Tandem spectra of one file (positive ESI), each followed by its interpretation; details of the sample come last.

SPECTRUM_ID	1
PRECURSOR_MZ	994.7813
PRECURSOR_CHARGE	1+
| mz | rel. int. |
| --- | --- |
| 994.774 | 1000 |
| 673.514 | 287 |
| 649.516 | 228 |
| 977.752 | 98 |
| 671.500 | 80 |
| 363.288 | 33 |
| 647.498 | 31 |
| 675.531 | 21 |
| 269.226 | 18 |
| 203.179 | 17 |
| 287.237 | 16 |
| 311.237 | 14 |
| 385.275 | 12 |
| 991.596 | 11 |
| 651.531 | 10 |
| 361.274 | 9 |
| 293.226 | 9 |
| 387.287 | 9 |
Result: triacylglycerol; TG 62:13; C65H100O6; [M+NH4]+. Sum composition; the individual chains are not resolved. RT = 9.9 min.
Peak formulas, by exact mass: 203.179 C15H23+ | 269.226 C20H29+ | 287.237 C20H31O+ | 311.237 C22H31O+ | 363.288 C23H39O3+ | 385.275 C25H37O3+ | 649.516 C43H69O4+ | 671.500 C45H67O4+ | 673.514 C45H69O4+ | 675.531 C45H71O4+ | 977.752 C65H101O6+ loss of NH3

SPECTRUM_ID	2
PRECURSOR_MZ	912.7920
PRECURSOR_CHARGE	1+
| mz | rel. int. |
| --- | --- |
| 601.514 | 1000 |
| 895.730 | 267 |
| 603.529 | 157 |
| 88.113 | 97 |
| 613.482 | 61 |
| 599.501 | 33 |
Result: Ion C58H106NO6+, likely [M+NH4]+ of C58H102O6; structure open. Class: Glycerolipids. Estimated probability 0.98. RT = 9.8 min.
Peak formulas, by exact mass: 601.514 C39H69O4+ | 613.482 C39H65O5+

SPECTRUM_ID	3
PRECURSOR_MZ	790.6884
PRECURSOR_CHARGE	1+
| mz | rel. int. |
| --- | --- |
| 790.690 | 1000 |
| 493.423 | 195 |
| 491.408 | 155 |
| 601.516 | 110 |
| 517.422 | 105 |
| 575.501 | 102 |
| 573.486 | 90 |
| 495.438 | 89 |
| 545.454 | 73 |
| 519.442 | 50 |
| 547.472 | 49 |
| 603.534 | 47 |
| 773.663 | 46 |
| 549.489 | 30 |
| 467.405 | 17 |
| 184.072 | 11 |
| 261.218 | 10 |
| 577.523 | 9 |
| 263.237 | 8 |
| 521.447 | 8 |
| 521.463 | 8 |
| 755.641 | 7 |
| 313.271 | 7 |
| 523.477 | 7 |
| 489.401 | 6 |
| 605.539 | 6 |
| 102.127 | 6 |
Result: Lipid: TG 46:3 (C49H88O6, [M+NH4]+). RT = 9.7 min.
Peak formulas, by exact mass: 263.237 C18H31O+ | 491.408 C31H55O4+ | 493.423 C31H57O4+ | 495.438 C31H59O4+ | 517.422 C33H57O4+ | 519.442 C33H59O4+ | 545.454 C35H61O4+ | 547.472 C35H63O4+ | 549.489 C35H65O4+ | 573.486 C37H65O4+ | 575.501 C37H67O4+ | 577.523 C37H69O4+ | 601.516 C39H69O4+ loss of C10H23NO2 | 603.534 C39H71O4+ loss of C10H21NO2 | 773.663 C49H89O6+ loss of NH3 | 790.690 C49H92NO6+ precursor

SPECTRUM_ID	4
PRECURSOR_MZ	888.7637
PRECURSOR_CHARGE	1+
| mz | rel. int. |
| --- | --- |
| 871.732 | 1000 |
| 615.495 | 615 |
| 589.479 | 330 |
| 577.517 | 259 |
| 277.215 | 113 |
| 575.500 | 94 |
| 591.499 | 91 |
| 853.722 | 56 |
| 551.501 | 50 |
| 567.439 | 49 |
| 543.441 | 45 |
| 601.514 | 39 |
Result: Ion C55H102NO7+, likely [M+NH4]+ of C55H98O7; structure open. Class: Glycerolipids. Estimated probability 1.00. RT = 9.5 min.
Peak formulas, by exact mass: 277.215 C18H29O2+ | 543.441 C35H59O4+ | 551.501 C35H67O4+ | 575.500 C37H67O4+ | 577.517 C37H69O4+ | 589.479 C37H65O5+ | 591.499 C37H67O5+ | 615.495 C39H67O5+ | 853.722 C55H97O6+ loss of H2O + NH3 | 871.732 C55H99O7+ loss of NH3

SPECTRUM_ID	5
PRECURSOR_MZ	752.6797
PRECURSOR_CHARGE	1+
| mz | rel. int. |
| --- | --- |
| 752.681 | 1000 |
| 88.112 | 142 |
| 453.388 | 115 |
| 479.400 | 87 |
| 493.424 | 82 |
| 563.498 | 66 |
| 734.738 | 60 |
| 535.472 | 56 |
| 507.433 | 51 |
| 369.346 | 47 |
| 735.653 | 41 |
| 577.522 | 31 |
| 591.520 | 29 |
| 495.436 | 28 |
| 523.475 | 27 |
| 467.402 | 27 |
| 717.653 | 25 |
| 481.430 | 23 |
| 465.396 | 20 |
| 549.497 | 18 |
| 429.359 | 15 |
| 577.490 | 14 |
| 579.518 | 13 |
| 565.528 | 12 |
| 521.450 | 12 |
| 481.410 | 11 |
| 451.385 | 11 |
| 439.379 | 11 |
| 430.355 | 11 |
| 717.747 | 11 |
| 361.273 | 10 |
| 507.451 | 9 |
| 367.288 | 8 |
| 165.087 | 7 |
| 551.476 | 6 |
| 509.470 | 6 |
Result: Ion formula C46H90NO6+; adduct and structure open. Class: Glycerolipids. Estimated probability 1.00. RT = 9.7 min.
Peak formulas, by exact mass: 361.273 C23H37O3+ | 429.359 C25H49O5+ | 430.355 C24H48NO5+ | 439.379 C27H51O4+ | 465.396 C29H53O4+ | 481.430 C30H57O4+ | 493.424 C31H57O4+ | 523.475 C33H63O4+ | 535.472 C34H63O4+ | 577.522 C37H69O4+ loss of C9H21NO2 | 735.653 C46H87O6+ loss of NH3 | 752.681 C46H90NO6+ precursor

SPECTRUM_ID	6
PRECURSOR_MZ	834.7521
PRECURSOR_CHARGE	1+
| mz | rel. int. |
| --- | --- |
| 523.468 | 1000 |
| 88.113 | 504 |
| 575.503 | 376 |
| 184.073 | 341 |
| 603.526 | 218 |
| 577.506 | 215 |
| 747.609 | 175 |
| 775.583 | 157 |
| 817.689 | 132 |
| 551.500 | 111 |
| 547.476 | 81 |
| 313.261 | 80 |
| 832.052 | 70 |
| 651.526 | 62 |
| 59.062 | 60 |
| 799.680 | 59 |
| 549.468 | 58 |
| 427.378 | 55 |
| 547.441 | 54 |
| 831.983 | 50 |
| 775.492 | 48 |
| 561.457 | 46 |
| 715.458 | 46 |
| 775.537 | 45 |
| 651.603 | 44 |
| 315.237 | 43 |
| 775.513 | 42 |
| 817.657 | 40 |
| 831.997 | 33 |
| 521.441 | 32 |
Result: Formula only (level 4): ion C52H100NO6+; adduct uncertain. RT = 9.6 min.
Peak formulas, by exact mass: 88.113 C5H14N+ | 427.378 C26H51O4+ | 523.468 C33H63O4+ | 547.476 C35H63O4+ | 551.500 C35H67O4+ | 575.503 C37H67O4+

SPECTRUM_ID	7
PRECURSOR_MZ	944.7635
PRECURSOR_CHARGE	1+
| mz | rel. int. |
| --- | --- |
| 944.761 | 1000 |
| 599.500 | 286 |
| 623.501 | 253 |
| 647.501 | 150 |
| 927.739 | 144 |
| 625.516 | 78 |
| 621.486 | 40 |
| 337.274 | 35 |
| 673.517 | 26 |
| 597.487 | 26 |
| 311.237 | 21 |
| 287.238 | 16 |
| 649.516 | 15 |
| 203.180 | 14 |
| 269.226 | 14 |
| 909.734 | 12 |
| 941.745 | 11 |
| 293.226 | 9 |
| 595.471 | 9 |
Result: [M+NH4]+ of TG 58:10, C61H98O6 (rule-based lipid annotation). Sum composition; the individual chains are not resolved. RT = 9.9 min.
Peak formulas, by exact mass: 203.180 C15H23+ | 269.226 C20H29+ | 287.238 C20H31O+ | 311.237 C22H31O+ | 337.274 C21H37O3+ | 597.487 C39H65O4+ | 599.500 C39H67O4+ | 621.486 C41H65O4+ | 623.501 C41H67O4+ | 625.516 C41H69O4+ | 647.501 C43H67O4+ | 649.516 C43H69O4+ | 673.517 C45H69O4+ | 909.734 C61H97O5+ loss of H2O + NH3 | 927.739 C61H99O6+ loss of NH3 | 944.761 C61H102NO6+ precursor

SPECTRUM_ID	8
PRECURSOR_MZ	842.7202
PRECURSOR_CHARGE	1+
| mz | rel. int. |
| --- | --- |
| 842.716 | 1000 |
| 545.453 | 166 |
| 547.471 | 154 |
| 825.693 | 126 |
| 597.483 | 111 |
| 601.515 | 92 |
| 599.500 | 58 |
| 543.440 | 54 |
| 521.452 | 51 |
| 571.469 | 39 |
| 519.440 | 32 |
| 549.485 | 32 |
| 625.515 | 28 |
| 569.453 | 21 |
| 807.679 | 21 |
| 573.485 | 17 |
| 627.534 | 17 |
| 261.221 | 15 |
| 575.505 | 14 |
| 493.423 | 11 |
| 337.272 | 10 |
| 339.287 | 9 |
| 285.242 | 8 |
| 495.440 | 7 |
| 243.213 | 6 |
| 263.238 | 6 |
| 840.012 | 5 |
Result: Level 3: TG 50:5 | C53H92O6 | [M+NH4]+. RT = 9.8 min.
Peak formulas, by exact mass: 261.221 C18H29O+ | 285.242 C17H33O3+ | 337.272 C21H37O3+ | 339.287 C21H39O3+ | 493.423 C31H57O4+ | 519.440 C33H59O4+ | 521.452 C33H61O4+ | 543.440 C35H59O4+ | 545.453 C35H61O4+ | 547.471 C35H63O4+ | 549.485 C35H65O4+ | 569.453 C37H61O4+ | 571.469 C37H63O4+ | 573.485 C37H65O4+ | 575.505 C37H67O4+ | 597.483 C39H65O4+ | 599.500 C39H67O4+ | 601.515 C39H69O4+ | 625.515 C41H69O4+ | 627.534 C41H71O4+ | 825.693 C53H93O6+ loss of NH3 | 842.716 C53H96NO6+ precursor

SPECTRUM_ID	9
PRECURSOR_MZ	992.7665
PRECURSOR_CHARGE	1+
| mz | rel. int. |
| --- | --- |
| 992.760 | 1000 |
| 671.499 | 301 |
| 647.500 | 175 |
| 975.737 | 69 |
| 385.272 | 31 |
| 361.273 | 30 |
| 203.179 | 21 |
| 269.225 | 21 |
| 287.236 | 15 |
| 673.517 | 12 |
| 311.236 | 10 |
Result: triacylglycerol; TG 62:14; C65H98O6; [M+NH4]+. RT = 9.8 min.
Peak formulas, by exact mass: 203.179 C15H23+ | 269.225 C20H29+ | 287.236 C20H31O+ | 361.273 C23H37O3+ | 385.272 C25H37O3+ | 647.500 C43H67O4+ | 671.499 C45H67O4+ | 975.737 C65H99O6+ loss of NH3 | 992.760 C65H102NO6+ precursor

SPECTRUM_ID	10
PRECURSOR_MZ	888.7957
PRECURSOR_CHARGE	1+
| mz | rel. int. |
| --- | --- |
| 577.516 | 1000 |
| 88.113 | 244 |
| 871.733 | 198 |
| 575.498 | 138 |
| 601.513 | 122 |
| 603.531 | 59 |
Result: Ion formula C56H106NO6+; adduct and structure open. Estimated probability 0.91. RT = 9.9 min.
Peak formulas, by exact mass: 577.516 C37H69O4+ | 603.531 C39H71O4+

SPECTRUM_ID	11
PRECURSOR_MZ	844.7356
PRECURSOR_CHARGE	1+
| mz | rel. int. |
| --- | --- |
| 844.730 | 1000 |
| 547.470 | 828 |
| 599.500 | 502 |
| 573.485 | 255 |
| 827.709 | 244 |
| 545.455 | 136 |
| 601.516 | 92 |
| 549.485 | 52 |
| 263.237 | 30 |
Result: triacylglycerol; TG 50:4; C53H94O6; [M+NH4]+. RT = 9.9 min.
Peak formulas, by exact mass: 545.455 C35H61O4+ | 547.470 C35H63O4+ | 549.485 C35H65O4+ | 573.485 C37H65O4+ | 599.500 C39H67O4+ | 601.516 C39H69O4+ | 827.709 C53H95O6+ loss of NH3 | 844.730 C53H98NO6+ precursor

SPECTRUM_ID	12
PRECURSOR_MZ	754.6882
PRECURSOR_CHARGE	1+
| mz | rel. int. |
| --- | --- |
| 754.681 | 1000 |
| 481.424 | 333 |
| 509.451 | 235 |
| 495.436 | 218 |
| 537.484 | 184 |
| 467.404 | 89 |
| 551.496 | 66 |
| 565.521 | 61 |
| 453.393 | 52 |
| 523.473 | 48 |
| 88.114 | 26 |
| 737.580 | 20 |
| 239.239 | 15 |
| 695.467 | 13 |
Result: [M+NH4]+ of TG 43:0, C46H88O6 (rule-based lipid annotation). Sum composition; the individual chains are not resolved. RT = 9.9 min.
Peak formulas, by exact mass: 239.239 C16H31O+ | 453.393 C28H53O4+ | 481.424 C30H57O4+ | 523.473 C33H63O4+ | 537.484 C34H65O4+ | 565.521 C36H69O4+ loss of C10H23NO2

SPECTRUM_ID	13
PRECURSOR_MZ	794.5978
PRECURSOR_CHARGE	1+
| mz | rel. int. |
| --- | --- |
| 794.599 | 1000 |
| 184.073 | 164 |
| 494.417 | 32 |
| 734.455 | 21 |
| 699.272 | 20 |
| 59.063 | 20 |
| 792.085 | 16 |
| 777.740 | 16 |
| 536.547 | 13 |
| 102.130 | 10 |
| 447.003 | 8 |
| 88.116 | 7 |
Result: ether phosphatidylcholine; PC O-38:5; C46H84NO7P; [M+H]+. Sum composition; the individual chains are not resolved. RT = 9.7 min.
Peak formulas, by exact mass: 184.073 C5H15NO4P+ | 794.599 C46H85NO7P+ precursor

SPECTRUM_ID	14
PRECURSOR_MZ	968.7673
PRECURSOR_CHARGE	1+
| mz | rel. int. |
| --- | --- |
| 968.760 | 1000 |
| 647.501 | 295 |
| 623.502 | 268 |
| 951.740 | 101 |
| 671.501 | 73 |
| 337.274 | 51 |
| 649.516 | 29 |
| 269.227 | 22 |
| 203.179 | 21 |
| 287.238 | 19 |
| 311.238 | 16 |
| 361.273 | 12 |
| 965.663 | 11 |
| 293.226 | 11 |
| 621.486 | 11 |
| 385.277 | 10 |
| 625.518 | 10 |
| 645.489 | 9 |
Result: Level 3: TG 60:12 | C63H98O6 | [M+NH4]+. RT = 9.8 min.
Peak formulas, by exact mass: 203.179 C15H23+ | 269.227 C20H29+ | 287.238 C20H31O+ | 311.238 C22H31O+ | 337.274 C21H37O3+ | 623.502 C41H67O4+ | 647.501 C43H67O4+ | 649.516 C43H69O4+ | 671.501 C45H67O4+ | 951.740 C63H99O6+ loss of NH3

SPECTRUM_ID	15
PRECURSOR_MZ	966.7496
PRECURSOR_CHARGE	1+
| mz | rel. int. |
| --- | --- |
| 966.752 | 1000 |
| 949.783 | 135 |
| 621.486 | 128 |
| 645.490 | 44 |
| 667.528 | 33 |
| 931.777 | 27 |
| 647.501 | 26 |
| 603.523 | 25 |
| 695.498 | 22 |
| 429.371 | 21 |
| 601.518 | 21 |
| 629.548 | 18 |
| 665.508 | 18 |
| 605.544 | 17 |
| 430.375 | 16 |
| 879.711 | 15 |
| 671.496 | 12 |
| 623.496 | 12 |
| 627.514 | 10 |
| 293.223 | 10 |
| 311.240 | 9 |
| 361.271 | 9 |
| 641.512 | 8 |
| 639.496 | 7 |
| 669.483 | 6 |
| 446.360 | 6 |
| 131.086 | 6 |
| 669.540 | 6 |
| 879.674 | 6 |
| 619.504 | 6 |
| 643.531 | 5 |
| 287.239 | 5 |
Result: Lipid: TG 60:13 (C63H96O6, [M+NH4]+). Only the total of carbons and double bonds is known. RT = 9.8 min.
Peak formulas, by exact mass: 131.086 C10H11+ | 287.239 C20H31O+ | 429.371 C29H49O2+ | 601.518 C39H69O4+ | 619.504 C42H67O3+ | 621.486 C41H65O4+ | 627.514 C44H67O2+ | 629.548 C41H73O4+ | 639.496 C41H67O5+ | 641.512 C41H69O5+ | 643.531 C41H71O5+ | 645.490 C43H65O4+ | 647.501 C43H67O4+ | 667.528 C43H71O5+ | 669.483 C45H65O4+ | 669.540 C43H73O5+ | 695.498 C47H67O4+ | 966.752 C63H100NO6+ precursor

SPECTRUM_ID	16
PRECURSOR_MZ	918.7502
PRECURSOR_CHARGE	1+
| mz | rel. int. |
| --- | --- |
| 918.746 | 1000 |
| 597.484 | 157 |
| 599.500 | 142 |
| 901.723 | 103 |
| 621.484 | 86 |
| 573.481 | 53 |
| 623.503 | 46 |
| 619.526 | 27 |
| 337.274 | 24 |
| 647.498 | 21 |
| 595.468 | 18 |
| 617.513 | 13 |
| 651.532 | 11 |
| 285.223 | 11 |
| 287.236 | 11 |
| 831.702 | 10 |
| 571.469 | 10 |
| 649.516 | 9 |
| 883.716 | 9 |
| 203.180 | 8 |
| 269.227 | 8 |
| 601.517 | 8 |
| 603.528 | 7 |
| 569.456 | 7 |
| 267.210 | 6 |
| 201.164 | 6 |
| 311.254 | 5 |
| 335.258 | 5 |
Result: Ion formula C59H100NO6+; adduct and structure open. Estimated probability 1.00. RT = 9.8 min.
Peak formulas, by exact mass: 203.180 C15H23+ | 269.227 C20H29+ | 285.223 C20H29O+ | 287.236 C20H31O+ | 337.274 C21H37O3+ | 569.456 C37H61O4+ | 571.469 C37H63O4+ | 595.468 C39H63O4+ | 597.484 C39H65O4+ | 599.500 C39H67O4+ | 601.517 C39H69O4+ | 617.513 C39H69O5+ | 619.526 C39H71O5+ | 621.484 C41H65O4+ | 623.503 C41H67O4+ | 649.516 C43H69O4+ | 651.532 C43H71O4+ | 883.716 C59H95O5+ loss of H2O + NH3 | 901.723 C59H97O6+ loss of NH3 | 918.746 C59H100NO6+ precursor

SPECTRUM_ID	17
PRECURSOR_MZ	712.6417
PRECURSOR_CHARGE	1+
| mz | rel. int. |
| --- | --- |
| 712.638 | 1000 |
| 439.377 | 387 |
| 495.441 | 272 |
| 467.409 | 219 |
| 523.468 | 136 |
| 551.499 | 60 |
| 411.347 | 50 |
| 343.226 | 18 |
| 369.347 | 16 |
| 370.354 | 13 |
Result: [M+NH4]+ of TG 40:0, C43H82O6 (rule-based lipid annotation). RT = 9.5 min.
Peak formulas, by exact mass: 411.347 C25H47O4+ | 439.377 C27H51O4+ | 467.409 C29H55O4+ | 495.441 C31H59O4+ | 551.499 C35H67O4+ loss of C8H19NO2 | 712.638 C43H86NO6+ precursor

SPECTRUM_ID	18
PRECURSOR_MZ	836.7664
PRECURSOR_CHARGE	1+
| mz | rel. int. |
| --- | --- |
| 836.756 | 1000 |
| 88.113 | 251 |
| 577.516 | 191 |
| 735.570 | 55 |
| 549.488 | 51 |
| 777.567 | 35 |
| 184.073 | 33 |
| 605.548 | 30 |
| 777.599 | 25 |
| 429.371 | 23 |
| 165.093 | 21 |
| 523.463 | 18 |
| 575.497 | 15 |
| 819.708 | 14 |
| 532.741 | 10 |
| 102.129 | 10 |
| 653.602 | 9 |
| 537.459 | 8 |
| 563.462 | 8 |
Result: Ion formula C52H102NO6+; adduct and structure open. Class: Glycerolipids. Estimated probability 0.99. RT = 9.8 min.
Peak formulas, by exact mass: 165.093 C10H13O2+ | 429.371 C29H49O2+ | 549.488 C35H65O4+ | 577.516 C37H69O4+ | 605.548 C39H73O4+

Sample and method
Organism: Homo sapiens
Clinical group: Coats disease
Title: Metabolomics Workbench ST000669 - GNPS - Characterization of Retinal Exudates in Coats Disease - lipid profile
Keywords: Metabolomics Workbench, ST000669, MS analysis
MassIVE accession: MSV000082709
